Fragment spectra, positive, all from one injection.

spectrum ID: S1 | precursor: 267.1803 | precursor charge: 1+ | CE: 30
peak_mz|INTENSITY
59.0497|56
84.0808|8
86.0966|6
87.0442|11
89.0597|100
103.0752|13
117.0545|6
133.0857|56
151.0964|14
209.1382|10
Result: Ion C12H27O6+, likely [M+H]+ of C12H26O6; structure open. Class: Organooxygen compounds. Eluted at 5.9 min.
Candidates for C12H26O6 [M+H]+, with the chance of each: CC(O)COCCOCCOCCOCC(C)O: 8%; CC(CO)OCCOCCOCCOC(C)CO: 5%; OCCCOCCOCCOCCOCCCO: 5%; CC(CO)OCC(C)OCCOCCOCCO (in silico): 4%; CC(O)COC(C)COCCOCCOCCO (in silico): 3%; something else: 75%
Assigned peaks: 59.0497: C3H7O+; 87.0442: C4H7O2+ (loss of C8H20O4); 89.0597: C4H9O2+ (loss of C8H18O4); 103.0752: C5H11O2+ (loss of C7H16O4); 117.0545: C5H9O3+ (loss of C7H18O3); 151.0964: C6H15O4+ (loss of C6H12O2); 209.1382: C9H21O5+ (loss of C3H6O)

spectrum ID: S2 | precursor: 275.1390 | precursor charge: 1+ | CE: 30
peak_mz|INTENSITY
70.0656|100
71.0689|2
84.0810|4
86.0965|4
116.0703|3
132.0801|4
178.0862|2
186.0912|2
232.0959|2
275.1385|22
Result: Ion C15H19N2O3+, likely [M+H]+ of C15H18N2O3; structure open. Eluted at 5.9 min.
Candidates for C15H18N2O3 [M+H]+, with the chance of each: O=C(O)C1Cc2ccccc2CN1C(=O)C1CCCN1: 32%; O=C(NC1(C(=O)O)Cc2ccccc2C1)C1CCCN1 (in silico): 5%; O=C(O)C1c2ccccc2CCN1C(=O)C1CCCN1: 4%; something else: 59%
Assigned peaks: 70.0656: C4H8N+; 275.1385: precursor

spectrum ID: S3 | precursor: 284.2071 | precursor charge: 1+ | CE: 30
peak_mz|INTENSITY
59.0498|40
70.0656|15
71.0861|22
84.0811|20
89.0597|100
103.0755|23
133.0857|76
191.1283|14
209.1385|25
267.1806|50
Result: Ion C12H30NO6+, likely [M+NH4]+ of C12H26O6; structure open. Class: Organooxygen compounds. Eluted at 6.0 min.
Candidates for C12H26O6 [M+NH4]+, with the chance of each: CC(CO)OCC(C)OCCOCCOCCO (in silico): 5%; CC(O)COC(C)COCCOCCOCCO (in silico): 5%; COCCOCCOCCOCCOC(C)CO: 3%; something else: 87%
Assigned peaks: 59.0498: C3H7O+; 71.0861: C5H11+; 89.0597: C4H9O2+ (loss of C8H21NO4); 103.0755: C5H11O2+ (loss of C7H19NO4); 191.1283: C9H19O4+ (loss of C3H11NO2); 209.1385: C9H21O5+ (loss of C3H9NO); 267.1806: C12H27O6+ (loss of NH3)

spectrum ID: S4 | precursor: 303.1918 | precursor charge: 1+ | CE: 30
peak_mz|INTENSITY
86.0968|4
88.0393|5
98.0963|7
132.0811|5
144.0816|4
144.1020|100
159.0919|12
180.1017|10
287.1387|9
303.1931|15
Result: Ion C14H27N2O5+, likely [M+H]+ of C14H26N2O5; structure open. Class: Carboxylic acids and derivatives. Eluted at 6.0 min.
Assigned peaks: 88.0393: C3H6NO2+; 98.0963: C6H12N+; 132.0811: C9H10N+ (loss of C5H17NO5); 144.0816: C10H10N+ (loss of C4H17NO5); 144.1020: C7H14NO2+ (loss of C7H13NO3); 159.0919: C10H11N2+ (loss of C4H16O5); 303.1931: precursor

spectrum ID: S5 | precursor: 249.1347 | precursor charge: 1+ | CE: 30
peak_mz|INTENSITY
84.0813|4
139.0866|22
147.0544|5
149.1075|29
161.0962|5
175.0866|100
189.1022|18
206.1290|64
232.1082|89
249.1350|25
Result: Tentative composition C12H17N4O2+. Eluted at 6.0 min.
Assigned peaks: 84.0813: C5H10N+ (loss of C7H7N3O2); 139.0866: C7H11N2O+ (loss of C5H6N2O); 147.0544: C8H7N2O+ (loss of C4H10N2O); 149.1075: C9H13N2+ (loss of C3H4N2O2); 175.0866: C10H11N2O+ (loss of C2H6N2O); 189.1022: C11H13N2O+ (loss of CH4N2O); 206.1290: C11H16N3O+ (loss of HNCO); 232.1082: C12H14N3O2+ (loss of NH3); 249.1350: precursor

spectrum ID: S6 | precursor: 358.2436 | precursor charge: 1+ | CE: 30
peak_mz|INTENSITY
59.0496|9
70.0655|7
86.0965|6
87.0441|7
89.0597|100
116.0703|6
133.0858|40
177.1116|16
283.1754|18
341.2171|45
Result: Ion C15H36NO8+, likely [M+NH4]+ of C15H32O8; structure open. Class: Organooxygen compounds. Eluted at 6.0 min.
Candidates for C15H32O8 [M+NH4]+, with the chance of each: COCCOCCOCCOCCOCCOCCOCCO: 30%; OCCCOCCOCCOCCOCCOCCOCCO: 19%; CC(O)COCCOCCOCCOCCOCCOCCO: 17%; CC(CO)OCCOCCOCCOCCOCCOCCO (in silico): 3%; something else: 31%
Assigned peaks: 59.0496: C3H7O+; 87.0441: C4H7O2+; 89.0597: C4H9O2+; 177.1116: C8H17O4+ (loss of C7H19NO4); 283.1754: C12H27O7+ (loss of C3H9NO); 341.2171: C15H33O8+ (loss of NH3)

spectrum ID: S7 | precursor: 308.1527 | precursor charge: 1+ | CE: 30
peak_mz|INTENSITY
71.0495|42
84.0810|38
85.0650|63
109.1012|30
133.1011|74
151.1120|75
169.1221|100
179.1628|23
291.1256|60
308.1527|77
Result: Ion C13H26NO5S+, likely [M+H]+ of C13H25NO5S; structure open. Class: Carboxylic acids and derivatives. Eluted at 6.0 min.
Assigned peaks: 71.0495: C4H7O+; 84.0810: C5H10N+; 85.0650: C5H9O+; 109.1012: C8H13+ (loss of C5H13NO5S); 151.1120: C10H15O+ (loss of C3H11NO4S); 169.1221: C10H17O2+ (loss of C3H9NO3S); 291.1256: C13H23O5S+ (loss of NH3); 308.1527: precursor

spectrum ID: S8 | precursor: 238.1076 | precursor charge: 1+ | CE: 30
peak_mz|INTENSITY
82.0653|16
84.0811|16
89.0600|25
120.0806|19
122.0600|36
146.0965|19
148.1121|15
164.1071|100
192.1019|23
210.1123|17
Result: Ion C12H16NO4+, likely [M+H]+ of C12H15NO4; structure open. Eluted at 6.0 min.
Assigned peaks: 82.0653: C5H8N+ (loss of C7H8O4); 84.0811: C5H10N+ (loss of C7H6O4); 89.0600: C4H9O2+ (loss of C8H7NO2); 120.0806: C8H10N+ (loss of C4H6O4); 122.0600: C7H8NO+ (loss of C5H8O3); 146.0965: C10H12N+ (loss of C2H4O4); 148.1121: C10H14N+ (loss of C2H2O4); 164.1071: C10H14NO+ (loss of C2H2O3); 192.1019: C11H14NO2+ (loss of CH2O2); 210.1123: C11H16NO3+ (loss of CO)

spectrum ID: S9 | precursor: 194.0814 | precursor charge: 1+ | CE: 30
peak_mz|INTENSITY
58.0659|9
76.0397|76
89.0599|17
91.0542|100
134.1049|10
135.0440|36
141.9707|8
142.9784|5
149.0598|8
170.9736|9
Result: Best structure, with high confidence: Phenylacetylglycine, O=C(O)CNC(=O)Cc1ccccc1 (C10H11NO3, [M+H]+). Class: Carboxylic acids and derivatives. Eluted at 6.1 min.
Candidates for C10H11NO3 [M+H]+, with the chance of each: Phenylacetylglycine, O=C(O)CNC(=O)Cc1ccccc1: 91%; something else: 9%
Assigned peaks: 58.0659: C3H8N+ (loss of C7H4O3); 76.0397: C2H6NO2+ (loss of C8H6O); 89.0599: C4H9O2+ (loss of C6H3NO); 91.0542: C7H7+ benzyl/tropylium; 135.0440: C8H7O2+ (loss of C2H5NO); 149.0598: C9H9O2+ (loss of CH3NO)

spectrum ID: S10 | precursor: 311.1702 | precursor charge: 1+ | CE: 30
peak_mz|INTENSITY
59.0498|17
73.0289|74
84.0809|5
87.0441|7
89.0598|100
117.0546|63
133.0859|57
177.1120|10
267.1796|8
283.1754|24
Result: Ion C13H27O8+, likely [M+H]+ of C13H26O8; structure open. Eluted at 6.1 min.
Candidates for C13H26O8 [M+H]+, with the chance of each: O=COCCOCCOCCOCCOCCOCCO: 19%; something else: 81%
Assigned peaks: 59.0498: C3H7O+; 73.0289: C3H5O2+; 87.0441: C4H7O2+; 89.0598: C4H9O2+; 117.0546: C5H9O3+ (loss of C8H18O5); 177.1120: C8H17O4+ (loss of C5H10O4); 267.1796: C12H27O6+ (loss of CO2); 283.1754: C12H27O7+ (loss of CO)

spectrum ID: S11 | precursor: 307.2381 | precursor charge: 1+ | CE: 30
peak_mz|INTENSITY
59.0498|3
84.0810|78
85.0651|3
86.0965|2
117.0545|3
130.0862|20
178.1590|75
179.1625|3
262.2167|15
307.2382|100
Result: Composition C18H31N2O2+; not identified further. Class: Carboxylic acids and derivatives. Eluted at 6.1 min.
Assigned peaks: 84.0810: C5H10N+; 130.0862: C6H12NO2+ (loss of C12H19N); 178.1590: C12H20N+ (loss of C6H11NO2); 262.2167: C17H28NO+ (loss of CH3NO); 307.2382: precursor

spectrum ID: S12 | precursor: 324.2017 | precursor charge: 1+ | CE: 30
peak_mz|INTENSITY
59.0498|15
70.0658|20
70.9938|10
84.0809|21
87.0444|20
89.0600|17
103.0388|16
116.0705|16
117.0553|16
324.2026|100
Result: Tentative composition C14H30NO7+. This ion alone may not settle the call. Eluted at 6.1 min.
Assigned peaks: 59.0498: C3H7O+; 70.0658: C4H8N+; 84.0809: C5H10N+; 87.0444: C4H7O2+; 89.0600: C4H9O2+; 103.0388: C4H7O3+; 116.0705: C5H10NO2+; 117.0553: C5H9O3+; 324.2026: precursor

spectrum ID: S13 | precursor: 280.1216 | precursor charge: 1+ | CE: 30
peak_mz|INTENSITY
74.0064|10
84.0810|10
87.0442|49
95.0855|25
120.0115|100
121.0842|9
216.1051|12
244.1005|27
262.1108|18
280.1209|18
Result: Ion C11H22NO5S+, likely [M+H]+ of C11H21NO5S; structure open. Class: Carboxylic acids and derivatives. Eluted at 6.1 min.
Candidates for C11H21NO5S [M+H]+, with the chance of each: CCCCCC(O)C(SCC(N)C(=O)O)C(=O)O (in silico): 15%; something else: 85%
Assigned peaks: 74.0064: C2H4NS+; 84.0810: C5H10N+ (loss of C6H12O5S); 87.0442: C4H7O2+ (loss of C7H15NO3S); 95.0855: C7H11+ (loss of C4H11NO5S); 120.0115: C3H6NO2S+ (loss of C8H16O3); 216.1051: C10H18NO2S+ (loss of CH2O2 + H2O); 244.1005: C11H18NO3S+ (loss of 2 H2O); 262.1108: C11H20NO4S+ (loss of H2O); 280.1209: precursor

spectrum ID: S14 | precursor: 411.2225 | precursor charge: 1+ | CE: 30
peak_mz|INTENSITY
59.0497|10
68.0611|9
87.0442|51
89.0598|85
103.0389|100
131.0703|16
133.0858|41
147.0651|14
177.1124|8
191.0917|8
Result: Ion C18H35O10+, likely [M+H]+ of C18H34O10; structure open. Eluted at 6.2 min.
Candidates for C18H34O10 [M+H]+, with the chance of each: O=C1COCCOCCOCCOCCOCCOCCOCCOCCO1 (in silico): 15%; something else: 85%
Assigned peaks: 59.0497: C3H7O+; 87.0442: C4H7O2+; 89.0598: C4H9O2+; 103.0389: C4H7O3+; 131.0703: C6H11O3+; 147.0651: C6H11O4+; 177.1124: C8H17O4+; 191.0917: C8H15O5+

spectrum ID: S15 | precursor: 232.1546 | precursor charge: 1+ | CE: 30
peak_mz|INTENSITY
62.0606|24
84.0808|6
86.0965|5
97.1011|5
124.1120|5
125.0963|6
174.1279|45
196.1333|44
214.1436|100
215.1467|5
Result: Composition C11H22NO4+; not identified further. Eluted at 6.3 min.
Assigned peaks: 62.0606: C2H8NO+ (loss of C9H14O3); 84.0808: C5H10N+ (loss of C6H12O4); 86.0965: C5H12N+ (loss of C6H10O4); 97.1011: C7H13+ (loss of C4H9NO4); 124.1120: C8H14N+ (loss of C3H8O4); 125.0963: C8H13O+ (loss of C3H9NO3); 196.1333: C11H18NO2+ (loss of 2 H2O); 214.1436: C11H20NO3+ (loss of H2O)

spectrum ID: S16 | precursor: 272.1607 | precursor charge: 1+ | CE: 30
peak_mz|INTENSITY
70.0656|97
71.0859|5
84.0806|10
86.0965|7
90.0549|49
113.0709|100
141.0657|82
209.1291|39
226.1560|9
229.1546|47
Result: Ion C12H22N3O4+, likely [M+H]+ of C12H21N3O4; structure open. Class: Carboxylic acids and derivatives. Eluted at 6.3 min.
Candidates for C12H21N3O4 [M+H]+, with the chance of each: CCC(C)C(NC(=O)C1CCCN1C(N)=O)C(=O)O (in silico): 14%; CC(C)CC(NC(=O)C1CCCN1C(N)=O)C(=O)O (in silico): 3%; something else: 83%
Assigned peaks: 70.0656: C4H8N+; 71.0859: C5H11+; 84.0806: C5H10N+ (loss of C7H12N2O4); 86.0965: C5H12N+ (loss of C7H10N2O4); 90.0549: C3H8NO2+ (loss of C9H14N2O2); 113.0709: C5H9N2O+ (loss of C7H13NO3); 141.0657: C6H9N2O2+ (loss of C6H13NO2); 209.1291: C11H17N2O2+ (loss of CH5NO2); 226.1560: C11H20N3O2+ (loss of CH2O2); 229.1546: C11H21N2O3+ (loss of HNCO)

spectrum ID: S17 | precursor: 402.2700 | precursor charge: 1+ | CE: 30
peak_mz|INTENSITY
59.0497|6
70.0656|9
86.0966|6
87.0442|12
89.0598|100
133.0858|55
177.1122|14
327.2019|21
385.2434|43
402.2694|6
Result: Ion C17H40NO9+, likely [M+NH4]+ of C17H36O9; structure open. Eluted at 6.4 min.
Candidates for C17H36O9 [M+NH4]+, with the chance of each: COCCOCCOCCOCCOCCOCCOCCOCCO: 23%; OCCOCCOCCOCCCOCCOCCOCCOCCO (in silico): 6%; OCCOCCOCCCOCCOCCOCCOCCOCCO (in silico): 3%; something else: 68%
Assigned peaks: 59.0497: C3H7O+; 87.0442: C4H7O2+; 89.0598: C4H9O2+; 177.1122: C8H17O4+; 327.2019: C14H31O8+ (loss of C3H9NO); 385.2434: C17H37O9+ (loss of NH3); 402.2694: precursor

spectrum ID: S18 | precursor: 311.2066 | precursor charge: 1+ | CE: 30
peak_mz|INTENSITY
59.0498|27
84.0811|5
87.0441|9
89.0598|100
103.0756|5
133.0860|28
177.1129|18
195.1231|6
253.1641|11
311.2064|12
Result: Ion C14H31O7+, likely [M+H]+ of C14H30O7; structure open. Class: Organooxygen compounds. Eluted at 6.4 min.
Candidates for C14H30O7 [M+H]+, with the chance of each: CC(O)COC(C)COCCOCCOCCOCCO (in silico): 8%; CC(CO)OCC(C)OCCOCCOCCOCCO (in silico): 7%; CC(O)COCCOCCOCCOCCOCC(C)O (in silico): 3%; something else: 82%
Assigned peaks: 59.0498: C3H7O+; 87.0441: C4H7O2+; 89.0598: C4H9O2+; 103.0756: C5H11O2+; 177.1129: C8H17O4+ (loss of C6H14O3); 195.1231: C8H19O5+ (loss of C6H12O2); 253.1641: C11H25O6+ (loss of C3H6O); 311.2064: precursor

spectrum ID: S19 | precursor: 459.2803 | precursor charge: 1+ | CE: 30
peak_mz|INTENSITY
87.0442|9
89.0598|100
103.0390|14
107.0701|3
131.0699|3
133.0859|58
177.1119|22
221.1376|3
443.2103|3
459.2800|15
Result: [M+H]+ of C20H42O11. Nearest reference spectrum decaethylene glycol, O(CCOCCO)CCOCCOCCOCCOCCOCCOCCOCCO; the fit is partial, so an isomer is as likely. Eluted at 6.4 min.
Assigned peaks: 87.0442: C4H7O2+; 89.0598: C4H9O2+; 107.0701: C4H11O3+; 131.0699: C6H11O3+; 177.1119: C8H17O4+; 221.1376: C10H21O5+; 459.2800: precursor

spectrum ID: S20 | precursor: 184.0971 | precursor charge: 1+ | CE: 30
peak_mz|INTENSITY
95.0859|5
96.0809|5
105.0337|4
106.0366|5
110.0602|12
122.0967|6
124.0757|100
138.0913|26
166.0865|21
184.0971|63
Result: Ion C9H14NO3+, likely [M+H]+ of C9H13NO3; structure open. Eluted at 6.4 min.
Candidates for C9H13NO3 [M+H]+, with the chance of each: CC1(C)OC(=O)C2C(=O)NCCC21: 7%; O=C(O)CC12CCCN1C(=O)CC2 (in silico): 4%; something else: 89%
Assigned peaks: 95.0859: C7H11+ (loss of C2H3NO3); 96.0809: C6H10N+ (loss of C3H4O3); 105.0337: C7H5O+ (loss of C2H9NO2); 110.0602: C6H8NO+ (loss of C3H6O2); 122.0967: C8H12N+ (loss of CH2O3); 124.0757: C7H10NO+ (loss of C2H4O2); 138.0913: C8H12NO+ (loss of CH2O2); 166.0865: C9H12NO2+ (loss of H2O); 184.0971: precursor

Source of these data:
Acquired on: Thermo Scientific Q Exactive Plus
Repository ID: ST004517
